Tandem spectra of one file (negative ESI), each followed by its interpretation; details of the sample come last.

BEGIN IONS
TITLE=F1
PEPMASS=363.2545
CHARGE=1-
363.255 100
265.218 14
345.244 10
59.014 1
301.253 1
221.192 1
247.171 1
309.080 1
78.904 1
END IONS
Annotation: Ion formula C22H35O4-; adduct and structure open. Collision energy 27.5.
Fragment ions: 363.255 C22H35O4- precursor; 345.244 C22H33O3- loss of H2O; 301.253 C21H33O- loss of CH2O3; 265.218 C17H29O2- loss of C5H6O2; 247.171 C16H23O2- loss of C6H12O2; 221.192 C15H25O- loss of C7H10O3; 59.014 C2H3O2-

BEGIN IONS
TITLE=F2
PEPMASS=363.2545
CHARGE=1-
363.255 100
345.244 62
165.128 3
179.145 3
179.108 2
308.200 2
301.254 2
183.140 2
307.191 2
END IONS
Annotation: Ion formula C22H35O4-; adduct and structure open. Collision energy 27.5.
Fragment ions: 363.255 C22H35O4- precursor; 345.244 C22H33O3- loss of H2O; 179.145 C12H19O- loss of C10H16O3; 165.128 C11H17O- loss of C11H18O3

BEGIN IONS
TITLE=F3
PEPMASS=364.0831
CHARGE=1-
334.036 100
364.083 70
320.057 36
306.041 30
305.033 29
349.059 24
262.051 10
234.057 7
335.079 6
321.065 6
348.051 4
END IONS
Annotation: Ion formula C20H14NO6-; adduct and structure open. Collision energy 27.5.
Fragment ions: 364.083 C20H14NO6- precursor; 349.059 C19H11NO6-•; 320.057 C18H10NO5- loss of C2H4O; 234.057 C15H8NO2- loss of C5H6O4

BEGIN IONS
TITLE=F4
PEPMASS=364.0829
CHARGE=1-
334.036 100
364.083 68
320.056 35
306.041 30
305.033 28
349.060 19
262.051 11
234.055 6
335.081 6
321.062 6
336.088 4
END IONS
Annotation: Ion formula C20H14NO6-; adduct and structure open. Collision energy 27.5.
Fragment ions: 364.083 C20H14NO6- precursor; 349.060 C19H11NO6-•; 320.056 C18H10NO5- loss of C2H4O

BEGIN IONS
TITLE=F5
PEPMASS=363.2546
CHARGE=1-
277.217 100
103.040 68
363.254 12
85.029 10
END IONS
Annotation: Ion formula C22H35O4-; adduct and structure open. Collision energy 27.5.
Fragment ions: 363.254 C22H35O4- precursor; 277.217 C18H29O2- loss of C4H6O2; 103.040 C4H7O3-; 85.029 C4H5O2-

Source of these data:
Organism listed for the study: Coptis chinensis
Mass spectrometer: Q Exactive
Dataset: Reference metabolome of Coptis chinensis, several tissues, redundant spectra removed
